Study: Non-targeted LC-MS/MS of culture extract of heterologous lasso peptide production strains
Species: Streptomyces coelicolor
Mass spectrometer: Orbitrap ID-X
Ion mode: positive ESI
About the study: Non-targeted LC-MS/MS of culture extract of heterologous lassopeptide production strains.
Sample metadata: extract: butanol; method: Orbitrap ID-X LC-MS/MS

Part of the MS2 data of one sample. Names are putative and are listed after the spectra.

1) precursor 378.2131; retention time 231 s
72.0442 19 C3H6NO+
84.0443 15 C4H6NO+
85.0287 5 C4H5O2+
96.0445 4 C5H6NO+
97.0282 6 C5H5O2+
98.0602 7 C5H8NO+
126.0549 5 C6H8NO2+
144.0655 13 C6H10NO3+
162.0763 100 C6H12NO4+
181.1226 5 C11H17O2+
199.1328 10 C11H19O3+
2) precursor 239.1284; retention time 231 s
67.0541 46 C5H7+
79.0541 61 C6H7+
81.0697 55 C6H9+
83.0490 42 C5H7O+
91.0541 100 C7H7+
93.0697 54 C7H9+
95.0854 80 C7H11+
105.0697 99 C8H9+
107.0854 39 C8H11+
123.0803 46 C8H11O+
157.1011 44 C12H13+
175.1118 38 C12H15O+
177.0911 39 C11H13O2+
221.1175 85 C13H17O3+
3) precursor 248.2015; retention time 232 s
58.0650 17 C3H8N+
91.0541 100 C7H7+
95.0853 2
113.0960 4 C7H13O+
156.1384 19 C9H18NO+
248.2016 10 C16H26NO+ precursor
4) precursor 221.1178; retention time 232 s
79.0541 32 C6H7+
81.0698 38 C6H9+
83.0491 23 C5H7O+
91.0542 41 C7H7+
93.0698 45 C7H9+
105.0698 59 C8H9+
131.0856 19 C10H11+
135.0805 32 C9H11O+
147.1170 21 C11H15+
149.0962 23 C10H13O+
175.1120 25 C12H15O+
177.0913 52 C11H13O2+
203.1068 19 C13H15O2+
221.1176 100 C13H17O3+ precursor
5) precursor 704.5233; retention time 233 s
81.0710 12
83.0867 5
85.1019 2
95.0868 15
97.1025 4
109.1027 7
121.1026 3
123.1185 4
135.1188 4
137.1339 2
294.2854 4
313.2793 3
325.2798 3
563.5143 100 C33H72O4P+
6) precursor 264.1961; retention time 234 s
58.0651 22 C3H8N+
91.0541 100 C7H7+
126.0549 3
172.1335 20 C9H18NO2+
264.1965 12 C16H26NO2+ precursor
7) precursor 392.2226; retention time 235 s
74.0599 44 C3H8NO+
86.0963 52 C5H12N+
124.1123 13 C8H14N+
130.0322 10 C5H8NOS+
136.0757 37 C8H10NO+
141.1024 21 C7H13N2O+
149.0237 15 C8H5O3+
169.1338 73 C9H17N2O+
180.1025 42 C10H14NO2+
197.1289 9 C10H17N2O2+
215.1394 20 C10H19N2O3+
233.1325 100 C10H21N2O2S+
249.1597 7 C14H21N2O2+
261.1275 25 C11H21N2O3S+
8) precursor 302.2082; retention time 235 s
70.0651 2
84.0807 1
86.0963 100 C5H12N+
102.0912 2
132.1019 12 C6H14NO2+
143.1180 13 C7H15N2O+
171.1131 5 C8H15N2O2+
189.1238 7 C8H17N2O3+
250.8932 1
9) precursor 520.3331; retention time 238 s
84.0129 2
87.0439 12 C4H7O2+
89.0596 100 C4H9O2+ from *CCOCCO
116.1078 2
131.0709 3 C6H11O3+
133.0860 55 C6H13O3+ from *CCOCCOCCO
175.0972 4 C8H15O4+
177.1123 11 C8H17O4+ from *CCOCCOCCOCCO
193.8178 3
265.1650 3
271.1485 2
503.3051 6 C22H47O12+
516.8152 3
10) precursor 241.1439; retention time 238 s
55.0541 38 C4H7+
57.0697 37 C4H9+
67.0540 73 C5H7+
69.0697 14 C5H9+
79.0540 18 C6H7+
81.0697 28 C6H9+
83.0489 43 C5H7O+
91.0540 12 C7H7+
93.0697 21 C7H9+
95.0853 16 C7H11+
105.0697 12 C8H9+
107.0854 20 C8H11+
109.1010 100 C8H13+
207.1383 10
11) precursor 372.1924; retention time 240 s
70.0649 22 C4H8N+
84.0805 24 C5H10N+
86.0962 35 C5H12N+
100.0753 4 C5H10NO+
105.0697 7 C8H9+
116.0704 30 C5H10NO2+
126.0548 2
128.0705 48 C6H10NO2+
132.0806 100 C9H10N+
134.0960 3
201.1388 50 C13H17N2+
229.1340 13 C14H17N2O+
257.1290 13 C15H17N2O2+
275.1398 7 C15H19N2O3+
12) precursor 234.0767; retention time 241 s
85.0283 17 C4H5O2+
95.0491 9 C6H7O+
104.0494 10 C7H6N+
115.0542 19 C9H7+
120.0443 13 C7H6NO+
130.0287 17
132.0444 14 C8H6NO+
142.0651 24 C10H8N+
146.0602 8 C9H8NO+
148.0392 22 C8H6NO2+
170.0601 70 C11H8NO+
174.0551 12 C10H8NO2+
198.0549 100 C12H8NO2+
216.0656 32 C12H10NO3+
13) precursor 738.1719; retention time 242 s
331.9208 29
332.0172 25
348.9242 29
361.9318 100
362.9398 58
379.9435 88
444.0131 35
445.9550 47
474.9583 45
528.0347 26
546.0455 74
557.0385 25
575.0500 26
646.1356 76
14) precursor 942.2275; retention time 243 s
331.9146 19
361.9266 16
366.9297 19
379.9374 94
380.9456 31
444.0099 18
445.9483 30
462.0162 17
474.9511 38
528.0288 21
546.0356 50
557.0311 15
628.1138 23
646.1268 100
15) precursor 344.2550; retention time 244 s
69.0698 8 C5H9+
72.0807 51 C4H10N+
74.0600 7 C3H8NO+
86.0600 7 C4H8NO+
86.0963 100 C5H12N+
114.1276 20 C7H16N+
118.0862 7 C5H12NO2+
129.1021 7 C6H13N2O+
142.1226 95 C8H16NO+
153.1387 7 C9H17N2+
185.1649 32 C10H21N2O+
199.1442 17 C10H19N2O2+
227.1393 12 C11H19N2O3+
231.1342 28 C10H19N2O4+
16) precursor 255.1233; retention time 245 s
67.0541 21 C5H7+
71.0491 23 C4H7O+
79.0541 28 C6H7+
81.0698 28 C6H9+
91.0541 21 C7H7+
93.0697 25 C7H9+
95.0854 26 C7H11+
105.0697 41 C8H9+
107.0854 100 C8H11+
121.1011 19 C9H13+
131.0855 31 C10H11+
149.0961 27
177.0911 20 C11H13O2+
195.1019 33 C11H15O3+
17) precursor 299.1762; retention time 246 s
57.0698 7
84.0806 6 C5H10N+ tetrahydropyridinium (piperidine type)
144.0810 4 C10H10N+
154.0653 5 C11H8N+
168.0808 19 C12H10N+
182.0965 4 C13H12N+
183.0922 10 C12H11N2+
193.0888 7 C14H11N+•
196.1123 15 C14H14N+
197.1074 6 C13H13N2+
198.1278 7 C14H16N+
208.1124 44 C15H14N+
239.1544 25 C16H19N2+ from *C1C(C)CN(C)C2Cc3c[nH]c4cccc(c34)C12
299.1758 100 C18H23N2O2+ precursor
18) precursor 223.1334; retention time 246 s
55.0542 30 C4H7+
57.0334 47 C3H5O+
67.0541 45 C5H7+
79.0541 67 C6H7+
81.0698 100 C6H9+
83.0491 31 C5H7O+
91.0542 34 C7H7+
93.0699 39 C7H9+
105.0698 37 C8H9+
107.0855 97 C8H11+
109.0648 22 C7H9O+
161.0964 20 C11H13O+
205.1231 29 C13H17O2+
223.1330 21 C13H19O3+ precursor
19) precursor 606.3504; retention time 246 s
86.0965 13 C5H12N+
136.0759 24 C8H10NO+
199.1805 8 C11H23N2O+
213.1233 5 C10H17N2O3+
227.1767 5
233.1286 100 C13H17N2O2+
233.1557 3
237.3015 3
261.1234 50 C14H17N2O3+
265.1182 13 C13H17N2O4+
283.1293 23 C13H19N2O5+
362.1702 30 C18H24N3O5+
380.1815 91 C18H26N3O6+
20) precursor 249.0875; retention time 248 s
81.0333 1
90.0339 1
117.0445 1
129.0448 1
136.0757 1
157.0395 3 C9H5N2O+
175.0503 5 C9H7N2O2+
185.0348 1
203.0451 22 C10H7N2O3+
221.0557 44 C10H9N2O4+
231.0775 1
249.0868 100 C12H13N2O4+ precursor

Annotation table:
1 (378.2131): Tentative composition C17H32NO8+.
2 (239.1284): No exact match. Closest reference: Burrodin, C=C1C(=O)OC2CC(C)C3C(O)CC(=O)C3(C)CC12 ([M+H]+ 265.1434), shifted by -26.0157 (-C2H2). Formula C13H18O4, [M+H]+. Treat the relationship as a lead only.
3 (248.2015): Likely formula C16H26NO ([M]+, ion C16H26NO+).
Chance of each structure for C16H26NO [M]+: 23% CC(=O)CCCCC[N+](C)(C)Cc1ccccc1 (in silico); 77% not listed
4 (221.1178): The ion is C13H17O3+. Co-elutes with 2, which gives this ion as a fragment: possibly formed in the source.
5 (704.5233): The ion is C38H75NO8P+.
6 (264.1961): Likely formula C16H26NO2 ([M]+, ion C16H26NO2+). Class: Benzene and substituted derivatives.
Chance of each structure for C16H26NO2 [M]+: 18% C[N+](C)(CCCCCCC(=O)O)Cc1ccccc1 (in silico); 82% not listed
7 (392.2226): Likely formula C17H33N3O5S ([M+H]+, ion C17H34N3O5S+). Class: Polypeptides.
8 (302.2082): Likely formula C14H27N3O4 ([M+H]+, ion C14H28N3O4+).
Chance of each structure for C14H27N3O4 [M+H]+: 17% Gly-Ile-Ile, CCC(C)C(NC(=O)C(NC(=O)CN)C(C)CC)C(=O)O; 5% Gly-Leu-Ile, CCC(C)C(NC(=O)C(CC(C)C)NC(=O)CN)C(=O)O; 4% Gly-Ile-Leu, CCC(C)C(NC(=O)CN)C(=O)NC(CC(C)C)C(=O)O; 74% not listed
9 (520.3331): Neutral formula C22H46O12 ([M+NH4]+); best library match undecaethylene glycol, SMILES OCCOCCOCCOCCOCCOCCOCCOCCOCCOCCOCCO.
10 (241.1439): The ion is C13H21O4+.
11 (372.1924): Likely formula C20H25N3O4 ([M+H]+, ion C20H26N3O4+).
12 (234.0767): The ion is C12H12NO4+.
13 (738.1719): Not annotated.
14 (942.2275): Unassigned.
15 (344.2550): Likely formula C17H33N3O4 ([M+H]+, ion C17H34N3O4+).
16 (255.1233): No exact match. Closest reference: Jasmonic acid, CCC=CCC1C(=O)CCC1CC(=O)O ([M+H]+ 211.1329), shifted by +43.9898 (+CO2). So [M+H]+ of C13H18O5. The link is tentative.
17 (299.1762): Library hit: Roquefortine A; C18H22N2O2; [M+H]+; C1c2c[nH]c3cccc(c23)C2C(OC(C)=O)C(C)CN(C)C12.
18 (223.1334): The ion is C13H19O3+.
19 (606.3504): Likely formula C30H47N5O8 ([M+H]+, ion C30H48N5O8+).
20 (249.0875): Likely formula C12H12N2O4 ([M+H]+, ion C12H13N2O4+).
Chance of each structure for C12H12N2O4 [M+H]+: 10% Hydroxynalidixic acid, CCn1cc(C(=O)O)c(=O)c2ccc(CO)nc21; 4% CCn1cc(C(=O)O)c(=O)c2cc(O)c(C)nc21; 86% not listed
